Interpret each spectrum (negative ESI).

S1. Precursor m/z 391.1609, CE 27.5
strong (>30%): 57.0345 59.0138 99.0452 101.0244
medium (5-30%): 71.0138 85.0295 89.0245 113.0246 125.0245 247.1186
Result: The ion is C17H27O10-. Class: Saccharolipids.
Annotated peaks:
- 247.1186: C11H19O6- (C6H8O4 lost)
- 125.0245: C6H5O3-
- 113.0246: C5H5O3-
- 101.0244: C4H5O3-
- 99.0452: C5H7O2-
- 89.0245: C3H5O3-
- 85.0295: C4H5O2-
- 71.0138: C3H3O2-
- 59.0138: C2H3O2-
- 57.0345: C3H5O-

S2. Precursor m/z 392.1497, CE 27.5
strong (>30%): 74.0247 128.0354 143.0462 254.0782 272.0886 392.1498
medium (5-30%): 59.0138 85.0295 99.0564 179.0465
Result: The ion is C15H26N3O7S-. Class: Carboxylic acids and derivatives.
Annotated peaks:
- 392.1498: precursor
- 272.0886: C10H14N3O6- (C5H12OS lost)
- 254.0782: C10H12N3O5- (C5H14O2S lost)
- 179.0465: C8H7N2O3-
- 143.0462: C5H7N2O3-
- 128.0354: C5H6NO3-
- 99.0564: C4H7N2O-
- 85.0295: C4H5O2-
- 74.0247: C2H4NO2-
- 59.0138: C2H3O2-

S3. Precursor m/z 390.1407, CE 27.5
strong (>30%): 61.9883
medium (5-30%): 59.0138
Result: Formula only (level 4): ion C16H24NO10-; adduct uncertain.
Annotated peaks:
- 59.0138: C2H3O2-

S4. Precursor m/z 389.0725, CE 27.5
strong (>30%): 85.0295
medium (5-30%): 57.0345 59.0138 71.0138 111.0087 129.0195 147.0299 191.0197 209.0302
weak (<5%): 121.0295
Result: C15H17O12-; most likely C15H18O12 as [M-H]-. No structure assigned.
Ranked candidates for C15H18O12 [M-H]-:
- COc1cc(C(=O)OC(C(=O)O)C(O)C(O)C(O)C(=O)O)cc(OC)c1O (in silico): 0.21
- something else: 0.79
Annotated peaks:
- 209.0302: C6H9O8- (C9H8O4 lost)
- 191.0197: C6H7O7- (C9H10O5 lost)
- 147.0299: C5H7O5-
- 129.0195: C5H5O4-
- 121.0295: C7H5O2-
- 111.0087: C5H3O3-
- 85.0295: C4H5O2-
- 71.0138: C3H3O2-
- 59.0138: C2H3O2-
- 57.0345: C3H5O-

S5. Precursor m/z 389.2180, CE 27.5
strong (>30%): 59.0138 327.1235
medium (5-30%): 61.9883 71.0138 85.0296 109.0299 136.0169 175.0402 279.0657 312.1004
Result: The ion is C19H33O8-.
Annotated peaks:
- 175.0402: C10H7O3-
- 109.0299: C6H5O2-
- 85.0296: C4H5O2-
- 71.0138: C3H3O2-
- 59.0138: C2H3O2-

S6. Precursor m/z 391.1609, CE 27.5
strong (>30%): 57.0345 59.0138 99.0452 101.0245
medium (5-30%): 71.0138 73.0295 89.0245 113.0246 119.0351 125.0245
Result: The ion is C17H27O10-. Class: Saccharolipids.
Annotated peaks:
- 125.0245: C6H5O3-
- 119.0351: C4H7O4-
- 113.0246: C5H5O3-
- 101.0245: C4H5O3-
- 99.0452: C5H7O2-
- 89.0245: C3H5O3-
- 73.0295: C3H5O2-
- 71.0138: C3H3O2-
- 59.0138: C2H3O2-
- 57.0345: C3H5O-

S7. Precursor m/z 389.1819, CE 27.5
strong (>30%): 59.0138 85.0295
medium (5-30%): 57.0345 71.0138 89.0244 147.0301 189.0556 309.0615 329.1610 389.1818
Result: The ion is C18H29O9-.
Annotated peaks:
- 389.1818: precursor
- 329.1610: C16H25O7- (C2H4O2 lost)
- 189.0556: C11H9O3-
- 147.0301: C5H7O5-
- 89.0244: C3H5O3-
- 85.0295: C4H5O2-
- 71.0138: C3H3O2-
- 59.0138: C2H3O2-
- 57.0345: C3H5O-

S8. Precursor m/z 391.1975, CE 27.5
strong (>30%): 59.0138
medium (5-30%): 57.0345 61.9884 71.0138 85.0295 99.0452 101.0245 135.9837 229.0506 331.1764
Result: C18H31O9-; most likely C18H32O9 as [M-H]-. No structure assigned.
Annotated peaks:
- 331.1764: C16H27O7- (C2H4O2 lost)
- 101.0245: C4H5O3-
- 99.0452: C5H7O2-
- 85.0295: C4H5O2-
- 71.0138: C3H3O2-
- 59.0138: C2H3O2-
- 57.0345: C3H5O-

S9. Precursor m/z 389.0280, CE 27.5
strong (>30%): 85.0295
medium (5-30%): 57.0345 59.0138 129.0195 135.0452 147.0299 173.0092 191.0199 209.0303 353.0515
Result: The ion is C15H14ClO10-.
Annotated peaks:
- 353.0515: C15H13O10- (HCl lost)
- 209.0303: C6H9O8- (C9H5ClO2 lost)
- 191.0199: C6H7O7- (C9H7ClO3 lost)
- 173.0092: C6H5O6-
- 147.0299: C5H7O5-
- 135.0452: C8H7O2-
- 129.0195: C5H5O4-
- 85.0295: C4H5O2-
- 59.0138: C2H3O2-
- 57.0345: C3H5O-

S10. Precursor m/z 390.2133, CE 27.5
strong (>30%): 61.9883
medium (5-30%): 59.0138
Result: The ion is C18H32NO8-.
Annotated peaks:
- 59.0138: C2H3O2-

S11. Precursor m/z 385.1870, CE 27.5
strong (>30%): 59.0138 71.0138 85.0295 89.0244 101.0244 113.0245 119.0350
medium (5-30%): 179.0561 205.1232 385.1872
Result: C19H29O8-; most likely C19H30O8 as [M-H]-. No structure assigned.
Annotated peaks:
- 385.1872: precursor
- 205.1232: C13H17O2- (C6H12O6 lost)
- 179.0561: C6H11O6-
- 119.0350: C4H7O4-
- 113.0245: C5H5O3-
- 101.0244: C4H5O3-
- 89.0244: C3H5O3-
- 85.0295: C4H5O2-
- 71.0138: C3H3O2-
- 59.0138: C2H3O2-

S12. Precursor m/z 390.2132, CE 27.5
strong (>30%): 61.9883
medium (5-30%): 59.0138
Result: Best ion formula, uncertain: C18H32NO8-.
Annotated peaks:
- 59.0138: C2H3O2-

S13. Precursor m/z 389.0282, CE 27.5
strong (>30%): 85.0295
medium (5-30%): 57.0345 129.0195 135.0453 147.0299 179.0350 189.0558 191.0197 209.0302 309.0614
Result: The ion is C15H14ClO10-.
Annotated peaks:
- 309.0614: C14H13O8- (CHClO2 lost)
- 209.0302: C6H9O8- (C9H5ClO2 lost)
- 191.0197: C6H7O7- (C9H7ClO3 lost)
- 189.0558: C11H9O3- (C4H5ClO7 lost)
- 179.0350: C9H7O4-
- 147.0299: C5H7O5-
- 135.0453: C8H7O2-
- 129.0195: C5H5O4-
- 85.0295: C4H5O2-
- 57.0345: C3H5O-

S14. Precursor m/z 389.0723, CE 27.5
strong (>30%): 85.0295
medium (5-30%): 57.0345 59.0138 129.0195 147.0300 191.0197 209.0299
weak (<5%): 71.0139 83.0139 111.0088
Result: C15H17O12-; most likely C15H18O12 as [M-H]-. No structure assigned. Class: Organooxygen compounds.
Ranked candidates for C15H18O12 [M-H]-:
- COc1cc(C(=O)OC(C(=O)O)C(O)C(O)C(O)C(=O)O)cc(OC)c1O (in silico): 0.21
- something else: 0.79
Annotated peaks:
- 209.0299: C6H9O8- (C9H8O4 lost)
- 191.0197: C6H7O7- (C9H10O5 lost)
- 147.0300: C5H7O5-
- 129.0195: C5H5O4-
- 85.0295: C4H5O2-
- 59.0138: C2H3O2-
- 57.0345: C3H5O-

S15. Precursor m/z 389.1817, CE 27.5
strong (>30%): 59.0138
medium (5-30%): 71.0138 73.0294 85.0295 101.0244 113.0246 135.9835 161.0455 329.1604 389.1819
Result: The ion is C18H29O9-.
Annotated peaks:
- 389.1819: precursor
- 329.1604: C16H25O7- (C2H4O2 lost)
- 161.0455: C6H9O5-
- 113.0246: C5H5O3-
- 101.0244: C4H5O3-
- 85.0295: C4H5O2-
- 73.0294: C3H5O2-
- 71.0138: C3H3O2-
- 59.0138: C2H3O2-

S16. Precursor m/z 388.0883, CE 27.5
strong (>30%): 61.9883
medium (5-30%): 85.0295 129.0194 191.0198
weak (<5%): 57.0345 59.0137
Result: The ion is best explained as C15H18NO11-.
Annotated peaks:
- 191.0198: C6H7O7- (C9H11NO4 lost)
- 129.0194: C5H5O4-
- 85.0295: C4H5O2-
- 57.0345: C3H5O-

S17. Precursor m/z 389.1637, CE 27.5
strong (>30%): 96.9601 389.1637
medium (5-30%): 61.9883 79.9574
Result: The ion is C18H29O7S-.
Annotated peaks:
- 389.1637: precursor
- 96.9601: HO4S-

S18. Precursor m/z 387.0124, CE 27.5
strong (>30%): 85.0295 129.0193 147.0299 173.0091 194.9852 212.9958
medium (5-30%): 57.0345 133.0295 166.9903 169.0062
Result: The ion is C15H12ClO10-.
Annotated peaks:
- 212.9958: C9H6ClO4- (C6H6O6 lost)
- 194.9852: C9H4ClO3- (C6H8O7 lost)
- 173.0091: C6H5O6-
- 169.0062: C8H6ClO2-
- 166.9903: C8H4ClO2-
- 147.0299: C5H7O5-
- 133.0295: C8H5O2-
- 129.0193: C5H5O4-
- 85.0295: C4H5O2-
- 57.0345: C3H5O-

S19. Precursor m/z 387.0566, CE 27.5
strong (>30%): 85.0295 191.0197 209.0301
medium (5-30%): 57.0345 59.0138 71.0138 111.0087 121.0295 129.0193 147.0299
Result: C15H15O12-; most likely C15H16O12 as [M-H]-. No structure assigned.
Ranked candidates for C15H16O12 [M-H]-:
- O=C(C=Cc1cc(O)c(O)cc1O)OC(C(=O)O)C(O)C(O)C(O)C(=O)O (in silico): 0.05
- O=C(Cc1ccc(O)c(O)c1)C(=O)OC(C(=O)O)C(O)C(O)C(O)C(=O)O (in silico): 0.04
- O=C(C=Cc1ccc(O)c(O)c1O)OC(C(=O)O)C(O)C(O)C(O)C(=O)O (in silico): 0.03
- something else: 0.88
Annotated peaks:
- 209.0301: C6H9O8- (C9H6O4 lost)
- 191.0197: C6H7O7- (C9H8O5 lost)
- 147.0299: C5H7O5-
- 129.0193: C5H5O4-
- 121.0295: C7H5O2-
- 111.0087: C5H3O3-
- 85.0295: C4H5O2-
- 71.0138: C3H3O2-
- 59.0138: C2H3O2-
- 57.0345: C3H5O-

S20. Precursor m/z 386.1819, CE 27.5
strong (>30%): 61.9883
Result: The ion is C18H28NO8-.

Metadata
Source given for the study: Begonia cucullata
MS platform: Q Exactive
Data set: Reference metabolome of Begonia cucullata, several tissues, redundant spectra removed
